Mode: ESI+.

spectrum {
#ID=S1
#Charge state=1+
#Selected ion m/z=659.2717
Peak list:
138.0925 Th / 0.04,
166.0867 Th / 0.07 (C9H12NO2+),
178.0086 Th / 0.03,
204.0652 Th / 0.29 (C11H10NO3+),
217.9978 Th / 0.03,
243.1133 Th / 0.12 (C14H15N2O2+),
285.1230 Th / 1.00 (C16H17N2O3+),
303.1335 Th / 0.75 (C16H19N2O4+),
303.1666 Th / 0.04 (C12H23N4O5+),
325.1189 Th / 0.12 (C18H17N2O4+),
358.1461 Th / 0.04,
476.1822 Th / 0.05 (C26H26N3O6+),
533.3835 Th / 0.03,
641.2576 Th / 0.04
}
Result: Ion C35H39N4O9+, likely [M+H]+ of C35H38N4O9; structure open. Class: Tetrapyrroles and derivatives. (p = 0.92). Elutes at 4.8 min.
Ranked candidates for C35H38N4O9 [M+H]+: COC(=O)C1C(=O)c2c([nH]c(Cc3[nH]c(C=O)c(C)c3CCO)c2C)C1c1[nH]c(C=C2NC(=O)C(C3CO3)=C2C)c(C)c1CCC(=O)O (in silico): 0.20 | other: 0.80

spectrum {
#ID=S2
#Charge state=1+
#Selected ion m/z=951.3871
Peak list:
166.0862 Th / 0.30 (C9H12NO2+),
481.1596 Th / 0.30,
574.2165 Th / 0.18,
592.2322 Th / 0.20,
604.2280 Th / 0.20 (C32H34N3O9+),
634.2391 Th / 0.63 (C33H36N3O10+),
721.2901 Th / 0.32,
739.2964 Th / 0.25,
756.2968 Th / 0.26 (C37H46N3O14+),
757.3057 Th / 0.48,
796.2919 Th / 1.00 (C39H46N3O15+),
797.3017 Th / 0.23 (C41H49O16+),
828.3277 Th / 0.18 (C41H52N2O16+•),
919.3620 Th / 0.49 (C46H55N4O16+ loss of CH4O)
}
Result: Ion formula C47H59N4O17+; adduct and structure open. Another ion of the same compound would help confirm this. (p = 0.90). Elutes at 5.2 min.

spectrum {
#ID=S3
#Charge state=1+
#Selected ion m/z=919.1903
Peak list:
95.0256 Th / 0.03,
126.0174 Th / 0.03,
169.0474 Th / 0.16 (C6H10NaO4+),
315.9257 Th / 0.03,
325.0312 Th / 0.96 (C15H10NaO7+),
471.0894 Th / 1.00 (C21H20NaO11+),
471.5031 Th / 0.03,
517.0508 Th / 0.05
}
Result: Ion formula C42H40NaO22+; adduct and structure open. Class: Flavonoids. (p = 0.95). Elutes at 4.9 min.

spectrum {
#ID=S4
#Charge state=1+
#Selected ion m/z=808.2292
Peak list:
80.1158 Th / 0.03,
137.0232 Th / 0.13 (C7H5O3+),
147.0439 Th / 1.00 (C9H7O2+),
155.0342 Th / 0.21 (C7H7O4+),
157.9420 Th / 0.03,
165.0545 Th / 0.09 (C9H9O3+),
167.0336 Th / 0.20 (C8H7O4+),
230.0006 Th / 0.03,
291.0859 Th / 0.09 (C15H15O6+),
309.0963 Th / 0.12 (C15H17O7+),
314.0114 Th / 0.03,
470.3209 Th / 0.03,
572.5789 Th / 0.03,
662.6335 Th / 0.03
}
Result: Ion C36H42NO20+, likely [M+NH4]+ of C36H38O20; structure open. (p = 0.93). Elutes at 4.7 min.

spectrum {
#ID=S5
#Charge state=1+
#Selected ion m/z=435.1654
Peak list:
81.0341 Th / 0.07 (C5H5O+),
109.0287 Th / 1.00 (C6H5O2+),
127.0390 Th / 0.09 (C6H7O3+),
139.0751 Th / 0.03,
195.1380 Th / 0.08 (C12H19O2+),
223.1327 Th / 0.03,
241.1431 Th / 0.12 (C13H21O4+),
285.1487 Th / 0.02,
303.1583 Th / 0.04,
309.1330 Th / 0.26 (C16H21O6+),
435.1614 Th / 0.09 (C22H27O9+ precursor)
}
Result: Ion formula probably C22H27O9+. (p = 0.51). Elutes at 4.7 min.

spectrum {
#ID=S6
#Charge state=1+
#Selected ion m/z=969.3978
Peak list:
166.0862 Th / 0.17 (C9H12NO2+),
204.0653 Th / 0.20 (C11H10NO3+),
325.1179 Th / 0.18 (C18H17N2O4+),
337.1179 Th / 0.36 (C19H17N2O4+),
448.1857 Th / 0.28 (C25H26N3O5+),
449.1943 Th / 0.20,
450.2016 Th / 0.21 (C25H28N3O5+),
460.1860 Th / 0.23 (C26H26N3O5+),
490.1970 Th / 0.52 (C27H28N3O6+),
492.2130 Th / 0.16 (C27H30N3O6+),
522.2231 Th / 0.25,
613.2653 Th / 1.00,
645.2911 Th / 0.18,
775.3165 Th / 0.15
}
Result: Ion C47H61N4O18+, likely [M+H]+ of C47H60N4O18; structure open. Class: Tetrapyrroles and derivatives. (p = 0.94). Elutes at 5.2 min.

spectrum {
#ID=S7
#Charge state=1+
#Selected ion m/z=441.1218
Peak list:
153.0547 Th / 0.17 (C8H9O3+),
161.0595 Th / 0.28 (C10H9O2+),
167.0703 Th / 0.50 (C9H11O3+),
181.0859 Th / 0.44 (C10H13O3+),
189.0909 Th / 1.00 (C12H13O2+),
283.0972 Th / 0.17 (C17H15O4+),
287.0578 Th / 0.24 (C12H15O6S+),
311.1277 Th / 0.31 (C19H19O4+),
315.1222 Th / 0.25 (C18H19O5+),
329.1385 Th / 0.18 (C19H21O5+),
343.1540 Th / 0.29 (C20H23O5+ loss of H2O4S),
361.1638 Th / 0.32 (C20H25O6+ loss of SO3),
409.0941 Th / 0.24 (C19H21O8S+ loss of CH4O),
441.1212 Th / 0.54 (C20H25O9S+ precursor)
}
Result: Ion formula C20H25O9S+; adduct and structure open. Another ion of the same compound would help confirm this. (p = 0.90). Elutes at 5.1 min.

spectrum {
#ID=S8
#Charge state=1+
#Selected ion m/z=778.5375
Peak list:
184.0733 Th / 1.00 (C5H15NO4P+),
500.3936 Th / 0.02,
595.4684 Th / 0.03,
778.5389 Th / 0.12 (C44H77NO8P+ precursor)
}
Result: Fragments are those of a phosphatidylcholine. Mass fits PC 36:6, C44H76NO8P, as [M+H]+. Elutes at 7.9 min.

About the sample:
Sample origin: Monolena
Instrument: Orbitrap Fusion
Sample: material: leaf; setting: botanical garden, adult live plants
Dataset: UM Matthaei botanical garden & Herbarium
